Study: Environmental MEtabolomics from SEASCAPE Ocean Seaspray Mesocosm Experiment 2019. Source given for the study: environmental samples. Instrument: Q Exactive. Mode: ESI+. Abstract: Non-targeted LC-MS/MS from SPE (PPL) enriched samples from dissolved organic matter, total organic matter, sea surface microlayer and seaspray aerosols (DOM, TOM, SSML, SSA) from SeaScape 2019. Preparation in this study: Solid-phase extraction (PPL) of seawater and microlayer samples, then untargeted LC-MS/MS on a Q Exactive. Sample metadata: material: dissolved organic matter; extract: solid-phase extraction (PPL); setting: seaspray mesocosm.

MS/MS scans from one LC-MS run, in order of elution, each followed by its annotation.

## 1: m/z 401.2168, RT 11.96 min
strong (>30%): 101.0595 [C5H9O2+] 129.0545 [C6H9O3+] 147.0652 [C6H11O4+] 183.1016 [C10H15O3+] 201.1121 [C10H17O4+]
medium (5-30%): 55.0540 [C4H7+] 111.0439 [C6H7O2+]
weak (<5%): 83.0489 130.0579 202.1154
ID: Composition C20H33O8+; not identified further. Class: Carboxylic acids and derivatives. Estimated probability 1.00.

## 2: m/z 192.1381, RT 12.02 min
strong (>30%): 119.0489 [C8H7O+ loss of C4H11N] 192.1381 [C12H18NO+ (precursor)]
medium (5-30%): 100.0755 [C5H10NO+ loss of C7H8]
ID: Composition C12H18NO+; not identified further. Class: Benzene and substituted derivatives. Estimated probability 1.00.

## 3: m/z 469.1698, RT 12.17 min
strong (>30%): 149.0233 [C8H5O3+] 189.0545 [C11H9O3+] 193.0494 [C10H9O4+] 295.1173 [C15H19O6+]
medium (5-30%): 99.0074 [C4H3O3+] 143.0338 [C6H7O4+] 157.0494 [C7H9O4+] 207.0651 [C11H11O4+] 233.0806 [C13H13O4+] 255.0857 [C12H15O6+]
ID: C22H29O11+; most likely C22H28O11 as [M+H]+. No structure assigned. Estimated probability 0.85.

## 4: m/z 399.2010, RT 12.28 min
strong (>30%): 149.0231 [C8H5O3+] 207.0649 [C11H11O4+] 323.1484 [C17H23O6+ loss of C3H8O2]
medium (5-30%): 59.0489 [C3H7O+] 189.0544 [C11H9O3+] 189.1270 [C13H17O+] 190.1305 205.1221 [C13H17O2+] 206.1255 207.1377 [C13H19O2+]
ID: C20H31O8+; most likely C20H30O8 as [M+H]+. No structure assigned. Class: Benzene and substituted derivatives. Estimated probability 0.91.
Possible structures for C20H30O8 [M+H]+ (probability): bis[2-(2-hydroxypropoxy)propyl] benzene-1,4-dicarboxylate, CC(O)COC(C)COC(=O)c1ccc(C(=O)OCC(C)OCC(C)O)cc1 21%; CC(O)COCC(C)OC(=O)c1ccc(C(=O)OC(C)COCC(C)O)cc1 8%; bis[3-(3-hydroxypropoxy)propyl] benzene-1,4-dicarboxylate, O=C(OCCCOCCCO)c1ccc(C(=O)OCCCOCCCO)cc1 6%; bis[3-(3-hydroxypropoxy)propyl] benzene-1,3-dicarboxylate, O=C(OCCCOCCCO)c1cccc(C(=O)OCCCOCCCO)c1 5%; something else 60%

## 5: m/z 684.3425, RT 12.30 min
strong (>30%): 155.0701 [C8H11O3+] 173.0805 [C8H13O4+] 217.1067 [C10H17O5+]
medium (5-30%): 111.0437 [C6H7O2+] 129.0543 [C6H9O3+] 261.1325 [C12H21O6+] 389.1794 [C18H29O9+] 433.2047
weak (<5%): 199.0967 345.1543
ID: Composition C30H54NO16+; not identified further. Class: Carboxylic acids and derivatives. Estimated probability 0.99.

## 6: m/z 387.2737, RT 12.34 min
strong (>30%): 85.1008 [C6H13+] 93.0695 [C7H9+] 95.0851 [C7H11+] 113.0956 [C7H13O+] 121.1009 [C9H13+] 139.1114 [C9H15O+] 266.2473 277.2159 [C18H29O2+] 284.2578 295.2258 [C18H31O3+ loss of C3H8O3]
ID: Composition C21H39O6+; not identified further. Estimated probability 0.97.

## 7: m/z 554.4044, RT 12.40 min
strong (>30%): 156.1019 [C8H14NO2+] 238.1801 [C14H24NO2+] 294.2062 [C17H28NO3+] 312.2169 [C17H30NO4+] 444.3469 [C28H46NO3+] 462.3578 [C28H48NO4+ loss of C3H8O3] 518.3838 [C31H52NO5+ loss of 2 H2O] 536.3941 [C31H54NO6+ loss of H2O] 554.4049 [C31H56NO7+ (precursor)]
medium (5-30%): 500.3733 [C31H50NO4+ loss of 3 H2O]
ID: Composition C31H56NO7+; not identified further. Estimated probability 0.91.

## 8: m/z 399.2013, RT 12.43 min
strong (>30%): 149.0232 [C8H5O3+] 207.0650 [C11H11O4+] 323.1479 [C17H23O6+ loss of C3H8O2]
medium (5-30%): 59.0489 [C3H7O+] 163.0389 [C9H7O3+] 189.0546 [C11H9O3+] 283.0807 [C13H15O7+] 323.1122
weak (<5%): 117.0544 193.0496 [C10H9O4+]
ID: C20H31O8+; most likely C20H30O8 as [M+H]+. No structure assigned. Class: Benzene and substituted derivatives. Estimated probability 0.94.
Possible structures for C20H30O8 [M+H]+ (probability): bis[2-(2-hydroxypropoxy)propyl] benzene-1,4-dicarboxylate, CC(O)COC(C)COC(=O)c1ccc(C(=O)OCC(C)OCC(C)O)cc1 21%; CC(O)COCC(C)OC(=O)c1ccc(C(=O)OC(C)COCC(C)O)cc1 8%; bis[3-(3-hydroxypropoxy)propyl] benzene-1,4-dicarboxylate, O=C(OCCCOCCCO)c1ccc(C(=O)OCCCOCCCO)cc1 6%; bis[3-(3-hydroxypropoxy)propyl] benzene-1,3-dicarboxylate, O=C(OCCCOCCCO)c1cccc(C(=O)OCCCOCCCO)c1 5%; something else 60%

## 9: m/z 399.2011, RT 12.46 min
strong (>30%): 149.0233 [C8H5O3+] 207.0652 [C11H11O4+] 323.1483 [C17H23O6+ loss of C3H8O2]
medium (5-30%): 59.0490 [C3H7O+] 163.0391 [C9H7O3+] 189.0547 [C11H9O3+] 283.0811 [C13H15O7+] 323.1131
weak (<5%): 117.0545 193.0489 [C10H9O4+]
ID: C20H31O8+; most likely C20H30O8 as [M+H]+. No structure assigned. Class: Benzene and substituted derivatives. Estimated probability 0.93.
Possible structures for C20H30O8 [M+H]+ (probability): bis[2-(2-hydroxypropoxy)propyl] benzene-1,4-dicarboxylate, CC(O)COC(C)COC(=O)c1ccc(C(=O)OCC(C)OCC(C)O)cc1 21%; CC(O)COCC(C)OC(=O)c1ccc(C(=O)OC(C)COCC(C)O)cc1 8%; bis[3-(3-hydroxypropoxy)propyl] benzene-1,4-dicarboxylate, O=C(OCCCOCCCO)c1ccc(C(=O)OCCCOCCCO)cc1 6%; bis[3-(3-hydroxypropoxy)propyl] benzene-1,3-dicarboxylate, O=C(OCCCOCCCO)c1cccc(C(=O)OCCCOCCCO)c1 5%; something else 60%

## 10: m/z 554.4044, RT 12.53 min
strong (>30%): 156.1017 [C8H14NO2+] 238.1799 [C14H24NO2+] 294.2061 [C17H28NO3+] 312.2165 [C17H30NO4+] 444.3465 [C28H46NO3+] 462.3572 [C28H48NO4+ loss of C3H8O3] 518.3831 [C31H52NO5+ loss of 2 H2O] 536.3936 [C31H54NO6+ loss of H2O] 554.4042 [C31H56NO7+ (precursor)]
medium (5-30%): 500.3726 [C31H50NO4+ loss of 3 H2O]
ID: Composition C31H56NO7+; not identified further. Estimated probability 0.91.

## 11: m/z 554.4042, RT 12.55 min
strong (>30%): 156.1018 [C8H14NO2+] 238.1801 [C14H24NO2+] 294.2063 [C17H28NO3+] 312.2167 [C17H30NO4+] 444.3466 [C28H46NO3+] 462.3575 [C28H48NO4+ loss of C3H8O3] 518.3833 [C31H52NO5+ loss of 2 H2O] 536.3940 [C31H54NO6+ loss of H2O] 554.4044 [C31H56NO7+ (precursor)]
medium (5-30%): 500.3731 [C31H50NO4+ loss of 3 H2O]
ID: Composition C31H56NO7+; not identified further. Estimated probability 0.91.

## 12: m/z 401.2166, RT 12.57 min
strong (>30%): 129.0545 [C6H9O3+] 147.0651 [C6H11O4+] 201.1120 [C10H17O4+]
medium (5-30%): 89.0594 [C4H9O2+] 101.0595 [C5H9O2+] 111.0438 [C6H7O2+] 115.0752 [C6H11O2+] 145.1223 [C8H17O2+] 183.1015 [C10H15O3+] 273.1694 [C14H25O5+]
ID: Composition C20H33O8+; not identified further. Class: Carboxylic acids and derivatives. Estimated probability 1.00.

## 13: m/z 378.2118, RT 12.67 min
strong (>30%): 129.0544 [C6H9O3+] 143.0701 [C7H11O3+] 147.0650 [C6H11O4+] 161.0807 [C7H13O4+] 201.1118 [C10H17O4+] 215.1274 [C11H19O4+]
medium (5-30%): 101.0593 [C5H9O2+] 111.0437 [C6H7O2+] 115.0751 [C6H11O2+] 183.1014 [C10H15O3+]
ID: C17H32NO8+; most likely C17H28O8 as [M+NH4]+. No structure assigned. Estimated probability 0.99.
Possible structures for C17H28O8 [M+NH4]+ (probability): COC(=O)CCCCC(=O)OCCCCOC(=O)CCCCC(=O)O (in silico) 7%; O=C(O)CCCCCC(=O)OCCCCOC(=O)CCCCC(=O)O (in silico) 4%; something else 89%

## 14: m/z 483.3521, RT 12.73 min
strong (>30%): 59.0489 [C3H7O+] 117.0908 [C6H13O2+]
medium (5-30%): 57.0332 [C3H5O+] 115.0752 [C6H11O2+] 229.1435
weak (<5%): 97.0637 99.0792 149.0224 175.1315 437.1482
ID: C24H50O9, seen as [M+H]+. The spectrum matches PPG (8), CC(O)COC(C)COC(C)COC(C)COC(C)COC(C)COC(C)COC(C)CO (MSI level 2).

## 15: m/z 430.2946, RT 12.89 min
strong (>30%): 158.0810 [C7H12NO3+ (*C(C)CCC(=O)NCC(=O)O)] 209.1324 [C16H17+] 213.1630 [C16H21+] 227.1430 [C16H19O+] 319.2416 [C24H31+] 337.2523 [C24H33O+ loss of C2H7NO3] 412.2842 [C26H38NO3+ loss of H2O]
medium (5-30%): 76.0390 [C2H6NO2+] 199.1475 [C15H19+] 227.1783 [C17H23+]
ID: [M+H-2H2O]+ of glycocholic acid (C26H43NO6); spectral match. CC(CCC(=O)NCC(=O)O)C1CCC2C3C(O)CC4CC(O)CCC4(C)C3CC(O)C12C

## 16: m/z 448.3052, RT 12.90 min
strong (>30%): 213.1636 [C16H21+] 319.2422 [C24H31+] 337.2526 [C24H33O+] 355.2631 [C24H35O2+ loss of C2H7NO3] 412.2839 [C26H38NO3+ loss of 2 H2O]
medium (5-30%): 158.0801 [C7H12NO3+] 199.1481 [C15H19+] 227.1435 [C16H19O+] 227.1789 [C17H23+] 309.2569 [C23H33+]
ID: Composition C26H42NO5+; not identified further. Estimated probability 1.00.

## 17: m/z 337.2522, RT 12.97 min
strong (>30%): 209.1324 [C16H17+] 337.2526 [C24H33O+ (precursor)]
medium (5-30%): 227.1430 [C16H19O+] 319.2420 [C24H31+ loss of H2O]
weak (<5%): 211.1481 [C16H19+] 223.1480 [C17H19+] 225.1638 [C17H21+] 237.1637 [C18H21+] 255.1748 [C18H23O+ loss of C6H10] 293.2264 [C22H29+ loss of C2H4O]
ID: Ion formula probably C24H33O+. Estimated probability 0.84.

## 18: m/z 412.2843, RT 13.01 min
strong (>30%): 158.0811 [C7H12NO3+] 319.2419 [C24H31+ loss of C2H7NO3] 337.2526 [C24H33O+ loss of C2H5NO2] 412.2846 [C26H38NO3+ (precursor)]
medium (5-30%): 209.1324 [C16H17+] 213.1637 [C16H21+] 227.1431 [C16H19O+] 227.1789 [C17H23+] 241.1948 [C18H25+] 295.2420 [C22H31+]
ID: Composition C26H38NO3+; not identified further. Class: Steroids and steroid derivatives. Estimated probability 0.99.

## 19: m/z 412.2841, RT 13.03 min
strong (>30%): 158.0812 [C7H12NO3+] 319.2421 [C24H31+ loss of C2H7NO3] 337.2526 [C24H33O+ loss of C2H5NO2] 412.2846 [C26H38NO3+ (precursor)]
medium (5-30%): 76.0391 [C2H6NO2+] 209.1325 [C16H17+] 213.1638 [C16H21+] 227.1433 [C16H19O+] 227.1790 [C17H23+] 295.2419 [C22H31+]
ID: C26H38NO3+; most likely C26H41NO5 as [M+H-2H2O]+. No structure assigned. Class: Steroids and steroid derivatives. Estimated probability 0.90.

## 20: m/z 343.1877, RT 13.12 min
strong (>30%): 57.0697 [C4H9+] 83.0853 [C6H11+] 98.9839 [H4O4P+] 101.0958 [C6H13O+] 124.9997 [C2H6O4P+] 129.0545 [C6H9O3+] 143.0103 [C2H8O5P+]
medium (5-30%): 101.0594 [C5H9O2+] 147.0650 [C6H11O4+] 215.1276 [C11H19O4+]
ID: C14H32O7P+; most likely C14H31O7P as [M+H]+. No structure assigned. Estimated probability 0.94.
Possible structures for C14H31O7P [M+H]+ (probability): bis(2-butoxyethyl) 2-hydroxyethyl phosphate, CCCCOCCOP(=O)(OCCO)OCCOCCCC 30%; CCCCOCCOCCOP(=O)(O)OCCOCCCC (in silico) 11%; something else 59%

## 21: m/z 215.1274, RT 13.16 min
strong (>30%): 69.0696 [C5H9+] 101.0594 [C5H9O2+] 111.0437 [C6H7O2+] 129.0544 [C6H9O3+ loss of C5H10O] 147.0650 [C6H11O4+ loss of C5H8] 215.1270 [C11H19O4+ (precursor)]
medium (5-30%): 83.0489 [C5H7O+]
weak (<5%): 55.0540 169.1221 179.1064
ID: Composition C11H19O4+; not identified further. Estimated probability 1.00. May be an in-source fragment of 20.

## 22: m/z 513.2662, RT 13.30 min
strong (>30%): 513.2662 [C24H42NaO10+ (precursor)]
medium (5-30%): 441.2086 [C20H34NaO9+ loss of C4H8O]
weak (<5%): 241.1043 [C10H18NaO5+] 295.1511 [C14H24NaO5+] 296.1544 369.1496 442.2123
ID: C24H42NaO10+; most likely C24H42O10 as [M+Na]+. No structure assigned. Estimated probability 0.98.
Possible structures for C24H42O10 [M+Na]+ (probability): O=C(CCCCC(=O)OCCCCOC(=O)CCCCC(=O)OCCCCO)OCCCCO 14%; something else 86%

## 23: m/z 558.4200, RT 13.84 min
strong (>30%): 89.0594 [C4H9O2+] 97.1009 [C7H13+] 133.0857 [C6H13O3+]
medium (5-30%): 69.0696 [C5H9+] 83.0852 [C6H11+] 95.0852 [C7H11+] 109.1011 [C8H13+] 111.1166 [C8H15+] 117.0907 [C6H13O2+] 177.1120 [C8H17O4+]
ID: C27H60NO10+; most likely C27H56O10 as [M+NH4]+. No structure assigned. Class: Organooxygen compounds. Estimated probability 0.96.
Possible structures for C27H56O10 [M+NH4]+ (probability): OCCCCCCCCCCCOCCOCCOCCOCCOCCOCCOCCOCCO (in silico) 9%; CCCCCCCCCC(O)COCCOCCOCCOCCOCCOCCOCCOCCO 6%; something else 85%

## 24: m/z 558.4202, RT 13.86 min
strong (>30%): 89.0594 [C4H9O2+] 97.1009 [C7H13+] 133.0858 [C6H13O3+]
medium (5-30%): 69.0696 [C5H9+] 83.0852 [C6H11+] 95.0853 [C7H11+] 107.0700 [C4H11O3+] 109.1010 [C8H13+] 117.0910 [C6H13O2+] 177.1119 [C8H17O4+]
ID: C27H60NO10+; most likely C27H56O10 as [M+NH4]+. No structure assigned. Estimated probability 0.96.
Possible structures for C27H56O10 [M+NH4]+ (probability): OCCCCCCCCCCCOCCOCCOCCOCCOCCOCCOCCOCCO (in silico) 9%; CCCCCCCCCC(O)COCCOCCOCCOCCOCCOCCOCCOCCO 6%; something else 85%

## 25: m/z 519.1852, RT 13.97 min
strong (>30%): 149.0231 [C8H5O3+] 193.0492 [C10H9O4+]
medium (5-30%): 59.0489 [C3H7O+] 189.0543 [C11H9O3+] 207.0648 [C11H11O4+] 255.0853 [C12H15O6+] 295.1176 [C15H19O6+] 309.1328 [C16H21O6+] 341.0650 [C18H13O7+] 385.0913 [C20H17O8+]
ID: Ion formula probably C26H31O11+. Estimated probability 0.57.

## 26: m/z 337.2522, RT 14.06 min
strong (>30%): 337.2526 [C24H33O+ (precursor)]
medium (5-30%): 209.1325 [C16H17+] 227.1431 [C16H19O+] 319.2421 [C24H31+ loss of H2O] 320.2454
weak (<5%): 210.1359 211.1480 [C16H19+] 223.1481 [C17H19+] 225.1640 [C17H21+] 255.1744 [C18H23O+ loss of C6H10]
ID: Ion formula probably C24H33O+. Estimated probability 0.84.

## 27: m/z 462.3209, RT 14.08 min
strong (>30%): 90.0547 [C3H8NO2+] 213.1634 [C16H21+] 319.2413 [C24H31+] 337.2519 [C24H33O+]
medium (5-30%): 172.0967 [C8H14NO3+ (*C(C)CCC(=O)NC(C)C(=O)O)] 199.1477 [C15H19+] 209.1324 [C16H17+] 227.1436 [C16H19O+] 227.1789 [C17H23+] 426.2982
ID: Neutral formula C27H45NO6 ([M+H-H2O]+); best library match Ala-CA, SMILES CC(NC(=O)CCC(C)C1CCC2C3C(O)CC4CC(O)CCC4(C)C3CC(O)C12C)C(=O)O.

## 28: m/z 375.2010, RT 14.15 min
strong (>30%): 129.0544 [C6H9O3+] 161.0806 [C7H13O4+] 215.1274 [C11H19O4+] 229.1430 [C12H21O4+]
medium (5-30%): 69.0695 [C5H9+] 101.0594 [C5H9O2+] 111.0437 [C6H7O2+] 115.0750 [C6H11O2+] 143.0700 [C7H11O3+] 147.0650 [C6H11O4+]
ID: C18H31O8+; most likely C18H30O8 as [M+H]+. No structure assigned. Class: Carboxylic acids and derivatives. Estimated probability 0.99.

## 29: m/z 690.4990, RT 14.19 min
strong (>30%): 89.0594 [C4H9O2+] 97.1009 [C7H13+] 133.0857 [C6H13O3+]
medium (5-30%): 69.0695 [C5H9+] 83.0852 [C6H11+] 87.0437 [C4H7O2+] 95.0852 [C7H11+] 109.1008 [C8H13+] 111.1166 [C8H15+] 177.1122 [C8H17O4+]
ID: C33H72NO13+; most likely C33H68O13 as [M+NH4]+. No structure assigned. Estimated probability 0.96.
Possible structures for C33H68O13 [M+NH4]+ (probability): OCCCCCCCCCCCOCCOCCOCCOCCOCCOCCOCCOCCOCCOCCOCCO (in silico) 11%; something else 89%

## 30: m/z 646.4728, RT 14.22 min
strong (>30%): 89.0594 [C4H9O2+] 97.1009 [C7H13+] 133.0856 [C6H13O3+]
medium (5-30%): 69.0696 [C5H9+] 81.0695 [C6H9+] 83.0852 [C6H11+] 87.0439 [C4H7O2+] 95.0852 [C7H11+] 109.1007 [C8H13+] 193.0494 [C10H9O4+]
ID: C31H68NO12+; most likely C31H64O12 as [M+NH4]+. No structure assigned. Estimated probability 0.97.
Possible structures for C31H64O12 [M+NH4]+ (probability): OCCCCCCCCCCCOCCOCCOCCOCCOCCOCCOCCOCCOCCOCCO (in silico) 4%; CCCCCCCCCC(O)COCCOCCOCCOCCOCCOCCOCCOCCOCCOCCO (in silico) 4%; CCCCCCCCCCC(O)OCCOCCOCCOCCOCCOCCOCCOCCOCCOCCO (in silico) 3%; something else 89%

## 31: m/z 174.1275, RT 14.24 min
strong (>30%): 174.1277 [C12H16N+ (precursor)]
medium (5-30%): 132.0807 [C9H10N+ loss of C3H6]
weak (<5%): 118.0650 [C8H8N+ loss of C4H8] 144.0808 [C10H10N+ loss of C2H6] 145.0887 [C10H11N+•] 146.0962 158.0964 [C11H12N+ loss of CH4] 159.1043 [C11H13N+•]
ID: C12H15N, seen as [M+H]+. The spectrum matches 2,2,4-Trimethyl-1,2-dihydroquinoline, CC1=CC(C)(C)Nc2ccccc21 (MSI level 2). Class: Organoheterocyclic compounds > Quinolines and derivatives.

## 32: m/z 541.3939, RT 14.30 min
strong (>30%): 59.0489 [C3H7O+] 117.0910 [C6H13O2+]
medium (5-30%): 60.0525 99.0803 [C6H11O+] 115.0751 [C6H11O2+] 146.8677 228.2240 243.1585 359.1622 523.2532
ID: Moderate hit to PPG (9), CC(COC(C)COC(C)COC(C)COC(C)COC(C)CO)OCC(C)OCC(C)OCC(C)O; C27H56O10 as [M+H]+. The formula is firmer than the structure.

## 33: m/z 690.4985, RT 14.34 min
strong (>30%): 89.0594 [C4H9O2+] 133.0856 [C6H13O3+]
medium (5-30%): 59.0489 [C3H7O+] 69.0695 [C5H9+] 81.0693 [C6H9+] 83.0851 [C6H11+] 87.0436 [C4H7O2+] 95.0853 [C7H11+] 97.1009 [C7H13+] 117.0906 [C6H13O2+]
ID: C33H72NO13+; most likely C33H68O13 as [M+NH4]+. No structure assigned. Estimated probability 0.95.
Possible structures for C33H68O13 [M+NH4]+ (probability): OCCCCCCCCCCCOCCOCCOCCOCCOCCOCCOCCOCCOCCOCCOCCO (in silico) 11%; something else 89%

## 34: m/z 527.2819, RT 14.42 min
strong (>30%): 527.2818 [C25H44NaO10+ (precursor)]
medium (5-30%): 309.1670 [C15H26NaO5+] 455.2246 [C21H36NaO9+ loss of C4H8O]
weak (<5%): 129.0545 [C6H9O3+] 147.0650 [C6H11O4+] 241.1043 [C10H18NaO5+] 287.1850 [C15H27O5+] 310.1698 383.1668 [C17H28NaO8+] 456.2275
ID: C25H44NaO10+; most likely C25H44O10 as [M+Na]+. No structure assigned. Estimated probability 0.94.
Possible structures for C25H44O10 [M+Na]+ (probability): CCC(O)COC(=O)CCCCC(=O)OCC(C)(C)COC(=O)CCCCC(=O)OCC(O)CC (in silico) 9%; CC(C)(COC(=O)CCCCC(=O)OCCCCO)COC(=O)CCCCC(=O)OCCCCO (in silico) 3%; something else 88%

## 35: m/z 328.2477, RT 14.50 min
strong (>30%): 140.1070 [C8H14NO+] 158.1175 [C8H16NO2+] 176.1281 [C8H18NO3+]
medium (5-30%): 95.0853 99.0802 123.0803 [C8H11O+] 135.1168 [C10H15+] 141.0910 159.1210 310.2378 [C18H32NO3+ loss of H2O]
ID: C18H33NO4, [M+H]+, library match (level 2). SMILES CC(C)CC1NC(=O)CCCCCCCC(C)OC(=O)CC1O

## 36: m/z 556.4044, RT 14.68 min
strong (>30%): 59.0488 [C3H7O+] 115.0750 [C6H11O2+] 117.0906 [C6H13O2+]
medium (5-30%): 57.0332 [C3H5O+] 97.0645 [C6H9O+] 175.1326 [C9H19O3+]
weak (<5%): 60.0522 89.0594 99.0800 101.0956
ID: C27H58NO10+; most likely C27H54O10 as [M+NH4]+. No structure assigned. Class: Organooxygen compounds. Estimated probability 0.95.
Possible structures for C27H54O10 [M+NH4]+ (probability): CC(O)COC(C)COC(C)COC(C)COC(C)COC(C)COC(C)COC(C)COCC1CO1 (in silico) 11%; CC(CO)OCC(C)OCC(C)OCC(C)OCC(C)OCC(C)OCC(C)OCC(C)OCC1CO1 (in silico) 3%; something else 86%

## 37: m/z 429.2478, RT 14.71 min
strong (>30%): 101.0594 [C5H9O2+] 111.0438 [C6H7O2+] 129.0544 [C6H9O3+] 147.0650 [C6H11O4+] 215.1276 [C11H19O4+]
medium (5-30%): 69.0696 [C5H9+] 179.1066 [C11H15O2+] 197.1171 [C11H17O3+] 283.1901 [C16H27O4+] 429.2457 [C22H37O8+ (precursor)]
ID: Composition C22H37O8+; not identified further. Estimated probability 0.99.

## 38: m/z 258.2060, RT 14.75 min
strong (>30%): 163.1480 [C12H19+ loss of C2H9NO3] 180.1745 [C12H22N+ loss of C2H6O3] 226.1799 [C13H24NO2+ loss of CH4O]
medium (5-30%): 81.0696 [C6H9+] 83.0852 [C6H11+] 95.0852 [C7H11+] 107.0852 [C8H11+] 173.1323 [C13H17+ loss of CH11NO3] 181.1585 [C12H21O+ loss of C2H7NO2] 198.1850 [C12H24NO+ loss of C2H4O2]
ID: C14H28NO3+; most likely C14H27NO3 as [M+H]+. No structure assigned. Estimated probability 0.99.
Possible structures for C14H27NO3 [M+H]+ (probability): COC(=O)CCCCCCCCCCCC(N)=O (in silico) 9%; 14-amino-14-oxotetradecanoic acid, NC(=O)CCCCCCCCCCCCC(=O)O (in silico) 3%; something else 88%
